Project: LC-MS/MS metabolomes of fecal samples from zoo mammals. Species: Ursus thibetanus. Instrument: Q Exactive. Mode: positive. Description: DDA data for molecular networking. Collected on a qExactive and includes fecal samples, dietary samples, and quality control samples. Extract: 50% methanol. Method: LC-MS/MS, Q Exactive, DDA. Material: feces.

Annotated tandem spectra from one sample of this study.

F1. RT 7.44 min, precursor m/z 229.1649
[115.0867,100.0] <C5H11N2O+ (loss of C5H10N2O)>
[164.9846,27.2]
[163.9652,22.6]
[119.9753,10.9]
[116.9516,10.9]
[145.9546,10.4]
[188.0000,8.8]
[165.9628,7.9]
[113.9633,6.6]
[117.9597,6.1]
Call: Composition C10H21N4O2+; not identified further. Estimated probability 0.99.

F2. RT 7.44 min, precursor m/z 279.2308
[95.0854,100.0] <C7H11+ (loss of C11H20O2)>
[81.0698,93.2] <C6H9+ (loss of C12H22O2)>
[261.2209,84.3] <C18H29O+ (loss of H2O)>
[279.2314,81.2] <C18H31O2+ precursor>
[109.1011,69.1] <C8H13+ (loss of C10H18O2)>
[67.0543,47.2] <C5H7+>
[123.1167,47.0] <C9H15+ (loss of C9H16O2)>
[121.1011,38.0] <C9H13+ (loss of C9H18O2)>
[93.0698,24.2] <C7H9+ (loss of C11H22O2)>
[135.1168,23.9] <C10H15+ (loss of C8H16O2)>
Call: Composition C18H31O2+; not identified further. Class: Fatty Acyls. Estimated probability 1.00.

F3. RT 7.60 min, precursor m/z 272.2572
[244.2632,100.0] <C15H34NO+ (loss of CO)>
[272.2586,51.8] <C16H34NO2+ precursor>
[254.2473,47.9] <C16H32NO+ (loss of H2O)>
[255.1744,20.8]
[62.0602,19.7] <C2H8NO+>
[72.0445,14.2] <C3H6NO+>
[113.0710,12.6]
[90.0548,11.6] <C3H8NO2+ (loss of C13H26)>
[57.0701,11.3] <C4H9+>
[71.0857,9.9] <C5H11+>
Call: C16H34NO2+; most likely C16H33NO2 as [M+H]+. No structure assigned. Estimated probability 0.85.

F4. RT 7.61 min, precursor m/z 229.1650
[115.0865,100.0] <C5H11N2O+ (loss of C5H10N2O)>
[164.9847,27.1]
[163.9651,27.0]
[116.9516,10.5]
[145.9546,8.7]
[119.9752,8.1]
[147.9515,7.7]
[164.9658,7.0]
[113.9635,5.8]
[88.0759,5.7] <C4H10NO+ (loss of C6H11N3O)>
Call: Composition C10H21N4O2+; not identified further. Estimated probability 0.99.

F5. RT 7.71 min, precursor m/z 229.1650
[115.0866,100.0] <C5H11N2O+ (loss of C5H10N2O)>
[164.9843,25.0]
[163.9653,12.6]
[116.9515,12.4]
[119.9753,12.2]
[164.9674,9.3]
[61.9569,7.6]
[153.0485,7.1]
[123.8849,6.7]
[134.9614,6.4]
Call: Composition C10H21N4O2+; not identified further. Estimated probability 0.99.

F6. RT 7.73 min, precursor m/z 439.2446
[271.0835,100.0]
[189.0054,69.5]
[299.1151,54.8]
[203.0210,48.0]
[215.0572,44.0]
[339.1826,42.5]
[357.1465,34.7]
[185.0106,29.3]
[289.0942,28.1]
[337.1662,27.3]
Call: No annotation.

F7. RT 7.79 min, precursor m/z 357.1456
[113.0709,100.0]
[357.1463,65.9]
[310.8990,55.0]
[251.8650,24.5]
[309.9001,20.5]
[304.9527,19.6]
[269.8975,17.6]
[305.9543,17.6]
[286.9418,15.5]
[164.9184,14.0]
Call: No annotation.

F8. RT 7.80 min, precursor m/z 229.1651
[115.0865,100.0] <C5H11N2O+ (loss of C5H10N2O)>
[163.9653,27.6]
[164.9848,13.5]
[188.0011,9.3]
[116.9517,9.0]
[118.9499,7.4]
[145.9547,7.1]
[144.9601,6.2]
Call: Composition C10H21N4O2+; not identified further. Estimated probability 0.99.

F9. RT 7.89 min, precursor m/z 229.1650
[115.0866,100.0] <C5H11N2O+ (loss of C5H10N2O)>
[164.9846,29.3]
[163.9650,18.1]
[116.9512,17.3]
[188.0010,7.4]
[113.9641,6.9]
[145.9545,6.6]
[136.9597,6.1]
[119.9755,5.9]
[161.9420,5.6]
Call: Composition C10H21N4O2+; not identified further. Estimated probability 0.99.

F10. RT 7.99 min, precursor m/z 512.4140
[89.0596,100.0] <C4H9O2+>
[133.0858,74.5] <C6H13O3+>
[177.1118,11.4] <C8H17O4+>
[90.9764,5.4]
[327.1991,3.1]
[80.9478,3.0]
[412.2560,2.5]
[117.0895,2.5]
[54.0457,2.0]
Call: C26H58NO8+; most likely C26H54O8 as [M+NH4]+. No structure assigned. Class: Organooxygen compounds. Estimated probability 0.95.
Candidates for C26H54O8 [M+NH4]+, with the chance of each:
  Dodecylheptaglycol, CCCCCCCCCCCCOCCOCCOCCOCCOCCOCCOCCO (0.30)
  CCCCCCCCCCC(C)OCCOCCOCCOCCOCCOCCOCCO (in silico) (0.05)
  other (0.65)

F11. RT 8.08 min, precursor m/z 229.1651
[115.0866,100.0] <C5H11N2O+ (loss of C5H10N2O)>
[164.9842,11.6]
[163.9655,9.4]
[117.9597,9.2]
[118.9496,6.3]
[165.9632,6.1]
[200.0610,5.4]
[83.9251,5.2]
[65.8883,5.0]
Call: Composition C10H21N4O2+; not identified further. Estimated probability 0.99.

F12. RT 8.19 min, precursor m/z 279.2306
[81.0698,100.0] <C6H9+ (loss of C12H22O2)>
[95.0854,96.6] <C7H11+ (loss of C11H20O2)>
[109.1012,88.5] <C8H13+ (loss of C10H18O2)>
[67.0543,70.6] <C5H7+>
[123.1168,57.4] <C9H15+ (loss of C9H16O2)>
[279.2315,27.0] <C18H31O2+ precursor>
[137.1324,17.5] <C10H17+ (loss of C8H14O2)>
[121.1013,10.1] <C9H13+ (loss of C9H18O2)>
[149.0235,8.6]
[69.0700,7.4] <C5H9+>
Call: Composition C18H31O2+; not identified further. Class: Fatty Acyls. Estimated probability 1.00.

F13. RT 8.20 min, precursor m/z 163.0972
[163.0978,100.0] <C8H11N4+ precursor>
[122.0712,99.3] <C6H8N3+ (loss of C2H3N)>
[54.0342,59.3] <C3H4N+ (loss of C5H7N3)>
[81.0447,50.7] <C4H5N2+ (loss of C4H6N2)>
[121.0947,38.7]
[140.0817,27.1]
[136.0869,24.9] <C7H10N3+ (loss of HCN)>
[105.0334,24.6]
[139.1051,17.7]
[123.0793,16.3] <C6H9N3+•>
Call: Composition C8H11N4+; not identified further. Estimated probability 1.00.

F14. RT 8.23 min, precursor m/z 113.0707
[83.0603,100.0] <C4H7N2+ (loss of CH2O)>
[113.0708,91.8] <C5H9N2O+ precursor>
[54.0342,12.4] <C3H4N+ (loss of C2H5NO)>
[85.0760,9.2] <C4H9N2+ (loss of CO)>
[71.0604,7.7] <C3H7N2+ (loss of C2H2O)>
[56.0498,7.0] <C3H6N+ (loss of C2H3NO)>
[70.0652,6.7] <C4H8N+ (loss of HNCO)>
[95.0603,5.2] <C5H7N2+ (loss of H2O)>
[96.0807,4.0]
[72.0444,1.4]
Call: Composition C5H9N2O+; not identified further. Estimated probability 1.00.

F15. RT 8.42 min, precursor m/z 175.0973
[175.0979,100.0] <C9H11N4+ precursor>
[134.0713,52.9] <C7H8N3+ (loss of C2H3N)>
[135.0790,42.8] <C7H9N3+•>
[148.0869,17.5] <C8H10N3+ (loss of HCN)>
[132.0807,12.8]
[111.0554,12.5]
[133.0634,7.0] <C7H7N3+•>
[93.0444,6.5] <C5H5N2+ (loss of C4H6N2)>
[135.0028,5.5]
[107.0604,4.9] <C6H7N2+ (loss of C3H4N2)>
Call: Composition C9H11N4+; not identified further. Estimated probability 1.00.

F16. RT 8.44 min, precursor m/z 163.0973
[163.0977,100.0] <C8H11N4+ precursor>
[122.0713,92.7] <C6H8N3+ (loss of C2H3N)>
[54.0342,56.9] <C3H4N+ (loss of C5H7N3)>
[81.0447,49.3] <C4H5N2+ (loss of C4H6N2)>
[140.0817,20.6]
[136.0869,20.0] <C7H10N3+ (loss of HCN)>
[123.0790,15.4] <C6H9N3+•>
[82.0525,10.3]
[121.0945,9.9]
[121.0640,8.4]
Call: Composition C8H11N4+; not identified further. Estimated probability 1.00.

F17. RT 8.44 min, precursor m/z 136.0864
[136.0869,100.0] <C7H10N3+ precursor>
[95.0603,35.4] <C5H7N2+ (loss of C2H3N)>
[109.0760,30.3] <C6H9N2+ (loss of HCN)>
[96.0682,21.7]
[134.0712,14.0]
[68.0496,10.4] <C4H6N+ (loss of C3H4N2)>
[93.0445,6.7] <C5H5N2+ (loss of C2H5N)>
[54.0342,5.5] <C3H4N+ (loss of C4H6N2)>
[94.0527,5.4] <C5H6N2+•>
[108.0680,4.6] <C6H8N2+•>
Call: Composition C7H10N3+; not identified further. Estimated probability 1.00.

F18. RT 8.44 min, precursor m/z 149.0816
[67.0292,100.0] <C3H3N2+ (loss of C4H6N2)>
[149.0820,62.9] <C7H9N4+ precursor>
[108.0683,25.5] <C6H8N2+•>
[107.0603,17.2] <C6H7N2+ (loss of CH2N2)>
[122.0711,16.0] <C6H8N3+ (loss of HCN)>
[108.0560,14.5] <C5H6N3+ (loss of C2H3N)>
[109.0759,7.3] <C6H9N2+ (loss of CN2)>
[66.0340,5.9] <C4H4N+ (loss of C3H5N3)>
[81.0447,4.9] <C4H5N2+ (loss of C3H4N2)>
[123.9642,4.1]
Call: Composition C7H9N4+; not identified further. Estimated probability 1.00.

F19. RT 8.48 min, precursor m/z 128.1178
[111.0916,100.0] <C6H11N2+ (loss of NH3)>
[70.0652,34.0] <C4H8N+ (loss of C2H6N2)>
[88.0757,32.0]
[128.1181,20.0] <C6H14N3+ precursor>
[85.0760,18.5] <C4H9N2+ (loss of C2H5N)>
[59.0606,6.0] <C2H7N2+ (loss of C4H7N)>
[58.0655,4.7] <C3H8N+ (loss of C3H6N2)>
[86.0605,2.1]
[83.0605,1.7]
[56.0499,1.5]
Call: Composition C6H14N3+; not identified further. Estimated probability 1.00.
Candidates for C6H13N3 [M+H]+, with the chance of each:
  2-(2-methyl-4,5-dihydroimidazol-1-yl)ethanamine, CC1=NCCN1CCN (0.10)
  other (0.90)

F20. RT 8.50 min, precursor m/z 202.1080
[161.0823,100.0] <C8H9N4+ (loss of C2H3N)>
[202.1084,41.6] <C10H12N5+ precursor>
[120.0557,24.3] <C6H6N3+ (loss of C4H6N2)>
[179.0927,14.0]
[119.9573,8.4]
[160.0741,6.6]
[111.9684,5.2]
[138.0663,5.0]
[121.0636,4.9]
[175.0978,3.0]
Call: Composition C10H12N5+; not identified further. Estimated probability 0.99.
